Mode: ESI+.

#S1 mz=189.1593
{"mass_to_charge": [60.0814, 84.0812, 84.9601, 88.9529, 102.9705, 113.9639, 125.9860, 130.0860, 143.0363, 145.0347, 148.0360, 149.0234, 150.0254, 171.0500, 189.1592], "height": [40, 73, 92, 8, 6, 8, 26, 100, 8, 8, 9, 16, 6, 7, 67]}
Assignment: Composition C9H21N2O2+; not identified further. tR 72 s.
Peaks:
- 60.0814: C3H10N+ loss of C6H11NO2
- 84.0812: C5H10N+ loss of C4H11NO2
- 130.0860: C6H12NO2+ loss of C3H9N
- 189.1592: precursor

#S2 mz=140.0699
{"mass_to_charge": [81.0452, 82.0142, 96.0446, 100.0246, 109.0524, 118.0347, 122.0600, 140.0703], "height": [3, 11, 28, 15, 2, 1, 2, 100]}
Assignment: Composition C7H10NO2+; not identified further. tR 82 s.
Peaks:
- 96.0446: C5H6NO+ loss of C2H4O
- 122.0600: C7H8NO+ loss of H2O
- 140.0703: precursor

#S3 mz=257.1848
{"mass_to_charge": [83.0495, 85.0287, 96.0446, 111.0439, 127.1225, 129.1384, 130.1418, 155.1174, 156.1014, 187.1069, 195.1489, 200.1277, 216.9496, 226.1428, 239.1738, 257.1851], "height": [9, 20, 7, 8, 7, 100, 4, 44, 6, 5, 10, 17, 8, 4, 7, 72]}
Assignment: Likely formula C13H24N2O3 ([M+H]+, ion C13H25N2O3+). tR 83 s.
Peaks:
- 83.0495: C5H7O+ loss of C8H18N2O2
- 85.0287: C4H5O2+ loss of C9H20N2O
- 96.0446: C5H6NO+ loss of C8H19NO2
- 111.0439: C6H7O2+ loss of C7H18N2O
- 127.1225: C7H15N2+ loss of C6H10O3
- 129.1384: C7H17N2+ loss of C6H8O3
- 155.1174: C8H15N2O+ loss of C5H10O2
- 156.1014: C8H14NO2+ loss of C5H11NO
- 187.1069: C8H15N2O3+ loss of C5H10
- 195.1489: C11H19N2O+ loss of C2H6O2
- 200.1277: C10H18NO3+ loss of C3H7N
- 226.1428: C12H20NO3+ loss of CH5N
- 257.1851: precursor

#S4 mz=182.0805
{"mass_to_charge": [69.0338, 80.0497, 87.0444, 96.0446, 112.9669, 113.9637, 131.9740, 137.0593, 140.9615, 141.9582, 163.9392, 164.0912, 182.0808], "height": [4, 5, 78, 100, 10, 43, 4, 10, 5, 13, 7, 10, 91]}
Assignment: Composition C9H12NO3+; not identified further. tR 83 s.
Peaks:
- 69.0338: C4H5O+ loss of C5H7NO2
- 80.0497: C5H6N+ loss of C4H6O3
- 87.0444: C4H7O2+ loss of C5H5NO
- 96.0446: C5H6NO+ loss of C4H6O2
- 137.0593: C8H9O2+ loss of CH3NO
- 182.0808: precursor

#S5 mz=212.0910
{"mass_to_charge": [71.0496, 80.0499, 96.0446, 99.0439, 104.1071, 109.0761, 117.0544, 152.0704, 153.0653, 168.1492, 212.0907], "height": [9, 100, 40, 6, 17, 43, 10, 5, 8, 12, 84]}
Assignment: Composition C10H14NO4+; not identified further. tR 83 s.
Candidates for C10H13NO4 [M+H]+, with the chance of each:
- O=Cc1cccn1C1CC(O)C(CO)O1 (21%)
- 1-[4-hydroxy-5-(hydroxymethyl)oxolan-2-yl]pyridin-4-one, O=c1ccn(C2CC(O)C(CO)O2)cc1 (4%)
- not listed (75%)
Peaks:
- 71.0496: C4H7O+ loss of C6H7NO3
- 80.0499: C5H6N+ loss of C5H8O4
- 96.0446: C5H6NO+ loss of C5H8O3
- 99.0439: C5H7O2+ loss of C5H7NO2
- 117.0544: C5H9O3+ loss of C5H5NO
- 152.0704: C8H10NO2+ loss of C2H4O2
- 212.0907: precursor

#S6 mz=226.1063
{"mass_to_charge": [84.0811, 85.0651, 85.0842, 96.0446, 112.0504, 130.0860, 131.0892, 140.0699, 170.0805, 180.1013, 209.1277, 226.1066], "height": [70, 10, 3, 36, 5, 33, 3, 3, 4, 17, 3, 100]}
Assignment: Composition C11H16NO4+; not identified further. tR 85 s.
Peaks:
- 84.0811: C5H10N+ loss of C6H6O4
- 85.0651: C5H9O+ loss of C6H7NO3
- 96.0446: C5H6NO+ loss of C6H10O3
- 130.0860: C6H12NO2+ loss of C5H4O2
- 140.0699: C7H10NO2+ loss of C4H6O2
- 170.0805: C8H12NO3+ loss of C3H4O
- 180.1013: C10H14NO2+ loss of CH2O2
- 226.1066: precursor

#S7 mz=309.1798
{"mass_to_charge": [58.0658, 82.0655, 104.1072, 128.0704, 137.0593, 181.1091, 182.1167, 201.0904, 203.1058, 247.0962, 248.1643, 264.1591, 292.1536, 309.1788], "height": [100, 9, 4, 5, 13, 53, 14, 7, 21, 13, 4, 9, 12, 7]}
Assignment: Tentative composition C16H25N2O4+. tR 87 s.
Peaks:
- 58.0658: C3H8N+
- 82.0655: C5H8N+
- 104.1072: C5H14NO+
- 128.0704: C6H10NO2+ loss of C10H15NO2
- 137.0593: C8H9O2+ loss of C8H16N2O2
- 181.1091: C10H15NO2+•
- 182.1167: C10H16NO2+ loss of C6H9NO2
- 201.0904: C13H13O2+ loss of C3H12N2O2
- 203.1058: C13H15O2+ loss of C3H10N2O2
- 248.1643: C15H22NO2+ loss of CH3NO2
- 264.1591: C15H22NO3+ loss of CH3NO
- 292.1536: C16H22NO4+ loss of NH3
- 309.1788: precursor

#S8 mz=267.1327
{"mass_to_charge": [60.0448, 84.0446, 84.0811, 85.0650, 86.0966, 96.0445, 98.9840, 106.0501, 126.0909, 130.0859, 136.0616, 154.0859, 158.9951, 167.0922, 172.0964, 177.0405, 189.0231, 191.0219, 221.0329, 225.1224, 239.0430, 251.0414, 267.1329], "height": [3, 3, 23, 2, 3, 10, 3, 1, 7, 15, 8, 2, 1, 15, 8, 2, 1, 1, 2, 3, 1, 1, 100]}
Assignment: Composition C13H19N2O4+; not identified further. tR 87 s.
Candidates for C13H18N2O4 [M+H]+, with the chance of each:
- CC(=O)NC(CCCCn1ccc(=O)cc1)C(=O)O (in silico) (12%)
- CC(=O)NC(CCCC[n+]1cccc(O)c1)C(=O)[O-] (in silico) (3%)
- not listed (85%)
Peaks:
- 60.0448: C2H6NO+
- 84.0446: C4H6NO+ loss of C9H13NO3
- 84.0811: C5H10N+ loss of C8H9NO4
- 85.0650: C5H9O+ loss of C8H10N2O3
- 86.0966: C5H12N+ loss of C8H7NO4
- 96.0445: C5H6NO+ loss of C8H13NO3
- 106.0501: C3H8NO3+ loss of C10H11NO
- 126.0909: C7H12NO+ loss of C6H7NO3
- 130.0859: C6H12NO2+ loss of C7H7NO2
- 154.0859: C8H12NO2+ loss of C5H7NO2
- 172.0964: C8H14NO3+ loss of C5H5NO
- 225.1224: C11H17N2O3+ loss of C2H2O
- 267.1329: precursor

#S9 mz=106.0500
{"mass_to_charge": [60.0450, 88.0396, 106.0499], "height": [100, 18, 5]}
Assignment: [M+H]+ of C3H7NO3: SERINE, NC(CO)C(=O)O. tR 88 s.
Candidates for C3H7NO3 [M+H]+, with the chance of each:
- SERINE, NC(CO)C(=O)O (92%)
- not listed (8%)
Peaks:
- 60.0450: C2H6NO+ loss of CH2O2
- 88.0396: C3H6NO2+ loss of H2O
- 106.0499: precursor

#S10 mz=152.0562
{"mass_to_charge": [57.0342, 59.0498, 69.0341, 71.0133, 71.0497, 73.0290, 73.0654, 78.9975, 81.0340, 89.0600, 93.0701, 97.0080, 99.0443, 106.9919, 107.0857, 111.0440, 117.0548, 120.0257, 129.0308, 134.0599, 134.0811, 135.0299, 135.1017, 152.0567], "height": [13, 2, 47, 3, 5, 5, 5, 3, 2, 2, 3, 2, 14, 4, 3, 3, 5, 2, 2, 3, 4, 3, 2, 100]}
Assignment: Composition C5H6N5O+; not identified further. tR 89 s.
Peaks:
- 135.0299: C5H3N4O+ loss of NH3
- 152.0567: precursor

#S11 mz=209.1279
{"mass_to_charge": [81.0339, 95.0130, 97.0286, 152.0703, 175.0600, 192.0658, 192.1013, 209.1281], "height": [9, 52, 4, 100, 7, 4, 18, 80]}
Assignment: Composition C11H17N2O2+; not identified further. tR 97 s.
Peaks:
- 81.0339: C5H5O+ loss of C6H12N2O
- 95.0130: C5H3O2+ loss of C6H14N2
- 97.0286: C5H5O2+ loss of C6H12N2
- 152.0703: C8H10NO2+ loss of C3H7N
- 192.1013: C11H14NO2+ loss of NH3
- 209.1281: precursor

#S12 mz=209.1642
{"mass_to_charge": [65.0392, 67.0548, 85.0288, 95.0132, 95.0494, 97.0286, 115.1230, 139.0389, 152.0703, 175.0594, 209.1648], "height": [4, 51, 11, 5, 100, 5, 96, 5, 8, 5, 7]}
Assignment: Likely formula C12H20N2O ([M+H]+, ion C12H21N2O+). tR 101 s.
Candidates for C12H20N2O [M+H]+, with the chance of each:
- 1-(2,6-dimethylpiperazin-1-yl)hexa-2,4-dien-1-one, CC=CC=CC(=O)N1C(C)CNCC1C (14%)
- 1-[(2R,5S)-2,5-dimethylpiperazin-1-yl]hexa-2,4-dien-1-one, CC=CC=CC(=O)N1CC(C)NCC1C (11%)
- 1-(3,5-dimethylpiperazin-1-yl)hexa-2,4-dien-1-one, CC=CC=CC(=O)N1CC(C)NC(C)C1 (4%)
- not listed (71%)
Peaks:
- 65.0392: C5H5+ loss of C7H16N2O
- 67.0548: C5H7+ loss of C7H14N2O
- 95.0494: C6H7O+ loss of C6H14N2
- 115.1230: C6H15N2+ loss of C6H6O
- 209.1648: precursor

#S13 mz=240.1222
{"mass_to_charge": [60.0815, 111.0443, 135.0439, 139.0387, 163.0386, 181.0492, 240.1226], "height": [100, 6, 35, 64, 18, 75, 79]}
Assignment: Composition C12H18NO4+; not identified further. tR 102 s.
Candidates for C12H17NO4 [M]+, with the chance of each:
- 3-(3,4-dihydroxyphenyl)-2-(trimethylazaniumyl)propanoate, C[N+](C)(C)C(Cc1ccc(O)c(O)c1)C(=O)[O-] (40%)
- not listed (60%)
Peaks:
- 60.0815: C3H10N+ loss of C9H8O4
- 111.0443: C6H7O2+ loss of C6H11NO2
- 135.0439: C8H7O2+ loss of C4H11NO2
- 139.0387: C7H7O3+ loss of C5H11NO
- 163.0386: C9H7O3+ loss of C3H11NO
- 181.0492: C9H9O4+ loss of C3H9N
- 240.1226: precursor

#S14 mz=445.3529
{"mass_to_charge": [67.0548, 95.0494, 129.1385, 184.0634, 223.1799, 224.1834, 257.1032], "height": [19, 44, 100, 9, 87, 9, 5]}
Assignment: Composition C26H45N4O2+; not identified further. tR 104 s.
Peaks:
- 67.0548: C5H7+
- 95.0494: C6H7O+
- 129.1385: C7H17N2+
- 223.1799: C13H23N2O+

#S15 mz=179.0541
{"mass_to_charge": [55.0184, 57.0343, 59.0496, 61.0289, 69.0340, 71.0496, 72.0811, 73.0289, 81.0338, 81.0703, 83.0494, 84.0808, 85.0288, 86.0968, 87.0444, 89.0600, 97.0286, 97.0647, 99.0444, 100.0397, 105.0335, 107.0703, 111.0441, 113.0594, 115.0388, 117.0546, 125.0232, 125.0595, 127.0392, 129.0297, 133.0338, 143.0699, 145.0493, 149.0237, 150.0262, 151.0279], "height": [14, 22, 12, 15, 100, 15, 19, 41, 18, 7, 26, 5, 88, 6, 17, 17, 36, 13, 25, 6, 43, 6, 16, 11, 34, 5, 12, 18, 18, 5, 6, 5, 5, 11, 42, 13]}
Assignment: Likely formula C6H10O6 ([M+H]+, ion C6H11O6+). tR 105 s.
Candidates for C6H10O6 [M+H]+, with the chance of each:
- Glucono-1,5-lactone, O=C1OC(CO)C(O)C(O)C1O (21%)
- 2,6-dioxabicyclo[3.2.1]octane-3,4,7,8-tetrol, OC1OC2C(O)OC(C1O)C2O (19%)
- 2,3,3a,5,6,6a-hexahydrofuro[3,2-b]furan-2,3,5,6-tetrol, OC1OC2C(O)C(O)OC2C1O (8%)
- not listed (52%)
Peaks:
- 55.0184: C3H3O+ loss of C3H8O5
- 57.0343: C3H5O+ loss of C3H6O5
- 59.0496: C3H7O+ loss of C3H4O5
- 61.0289: C2H5O2+ loss of C4H6O4
- 69.0340: C4H5O+ loss of C2H6O5
- 71.0496: C4H7O+ loss of C2H4O5
- 73.0289: C3H5O2+ loss of C3H6O4
- 81.0338: C5H5O+ loss of CH6O5
- 83.0494: C5H7O+ loss of CH4O5
- 85.0288: C4H5O2+ loss of C2H6O4
- 87.0444: C4H7O2+ loss of C2H4O4
- 89.0600: C4H9O2+ loss of C2H2O4
- 97.0286: C5H5O2+ loss of CH6O4
- 99.0444: C5H7O2+ loss of CH4O4
- 107.0703: C4H11O3+ loss of C2O3
- 115.0388: C5H7O3+ loss of CH2O2 + H2O
- 117.0546: C5H9O3+ loss of CH2O3
- 125.0232: C6H5O3+ loss of 3 H2O

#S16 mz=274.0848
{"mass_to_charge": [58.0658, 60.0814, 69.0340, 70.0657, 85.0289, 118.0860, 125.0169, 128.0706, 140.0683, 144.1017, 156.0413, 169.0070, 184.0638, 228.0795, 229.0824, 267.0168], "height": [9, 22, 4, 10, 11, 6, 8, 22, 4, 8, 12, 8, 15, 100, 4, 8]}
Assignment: Likely formula C10H15N3O4S ([M+H]+, ion C10H16N3O4S+). tR 109 s.
Peaks:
- 58.0658: C3H8N+
- 60.0814: C3H10N+
- 69.0340: C4H5O+
- 70.0657: C4H8N+
- 85.0289: C4H5O2+ loss of C6H11N3O2S
- 118.0860: C5H12NO2+ loss of C5H4N2O2S
- 125.0169: C5H5N2S+ loss of C5H11NO4
- 128.0706: C6H10NO2+ loss of C4H6N2O2S
- 144.1017: C7H14NO2+ loss of C3H2N2O2S
- 156.0413: C7H8O4+•
- 169.0070: C6H5N2O2S+ loss of C4H11NO2
- 228.0795: C9H14N3O2S+ loss of CH2O2

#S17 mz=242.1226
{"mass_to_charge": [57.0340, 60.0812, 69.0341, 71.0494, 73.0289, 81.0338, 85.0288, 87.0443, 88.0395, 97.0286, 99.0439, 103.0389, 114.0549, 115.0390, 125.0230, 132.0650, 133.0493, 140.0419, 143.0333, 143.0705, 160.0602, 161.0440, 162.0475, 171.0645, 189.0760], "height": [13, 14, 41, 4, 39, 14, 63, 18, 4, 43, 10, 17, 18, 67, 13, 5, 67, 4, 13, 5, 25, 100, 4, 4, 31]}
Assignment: Composition C8H20NO7+; not identified further. tR 115 s.
Peaks:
- 57.0340: C3H5O+ loss of C5H15NO6
- 69.0341: C4H5O+ loss of C4H15NO6
- 71.0494: C4H7O+ loss of C4H13NO6
- 73.0289: C3H5O2+ loss of C5H15NO5
- 81.0338: C5H5O+ loss of C3H15NO6
- 85.0288: C4H5O2+ loss of C4H15NO5
- 87.0443: C4H7O2+ loss of C4H13NO5
- 97.0286: C5H5O2+ loss of C3H15NO5
- 99.0439: C5H7O2+ loss of C3H13NO5
- 103.0389: C4H7O3+ loss of C4H13NO4
- 115.0390: C5H7O3+ loss of C3H13NO4
- 125.0230: C6H5O3+ loss of C2H15NO4
- 133.0493: C5H9O4+ loss of C3H11NO3
- 143.0333: C6H7O4+ loss of C2H13NO3
- 143.0705: C7H11O3+ loss of CH9NO4
- 160.0602: C6H10NO4+ loss of C2H10O3
- 161.0440: C6H9O5+ loss of C2H11NO2
- 171.0645: C8H11O4+ loss of H9NO3
- 189.0760: C8H13O5+ loss of 2 H2O + NH3

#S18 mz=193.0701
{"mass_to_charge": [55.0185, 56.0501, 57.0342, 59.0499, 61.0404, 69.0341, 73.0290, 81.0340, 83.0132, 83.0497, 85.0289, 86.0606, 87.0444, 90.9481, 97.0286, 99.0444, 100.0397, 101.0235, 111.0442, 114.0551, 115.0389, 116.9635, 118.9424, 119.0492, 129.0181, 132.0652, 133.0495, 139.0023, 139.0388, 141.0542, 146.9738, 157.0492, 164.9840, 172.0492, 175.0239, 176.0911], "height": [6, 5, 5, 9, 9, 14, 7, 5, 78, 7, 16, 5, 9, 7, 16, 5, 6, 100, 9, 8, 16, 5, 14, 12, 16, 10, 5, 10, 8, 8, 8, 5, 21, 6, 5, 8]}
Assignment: Likely formula C7H12O6 ([M+H]+, ion C7H13O6+). tR 115 s.
Peaks:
- 55.0185: C3H3O+ loss of C4H10O5
- 57.0342: C3H5O+ loss of C4H8O5
- 59.0499: C3H7O+ loss of C4H6O5
- 69.0341: C4H5O+ loss of C3H8O5
- 73.0290: C3H5O2+ loss of C4H8O4
- 81.0340: C5H5O+ loss of C2H8O5
- 83.0132: C4H3O2+ loss of C3H10O4
- 83.0497: C5H7O+ loss of C2H6O5
- 85.0289: C4H5O2+ loss of C3H8O4
- 87.0444: C4H7O2+ loss of C3H6O4
- 97.0286: C5H5O2+ loss of C2H8O4
- 99.0444: C5H7O2+ loss of C2H6O4
- 101.0235: C4H5O3+ loss of C3H8O3
- 111.0442: C6H7O2+ loss of CH6O4
- 115.0389: C5H7O3+ loss of C2H6O3
- 129.0181: C5H5O4+ loss of C2H8O2
- 133.0495: C5H9O4+ loss of C2H4O2
- 139.0388: C7H7O3+ loss of 3 H2O
- 157.0492: C7H9O4+ loss of 2 H2O

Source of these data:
Organisms in the study include: Bacteria, Fungi
Acquired on: Q Exactive Plus
This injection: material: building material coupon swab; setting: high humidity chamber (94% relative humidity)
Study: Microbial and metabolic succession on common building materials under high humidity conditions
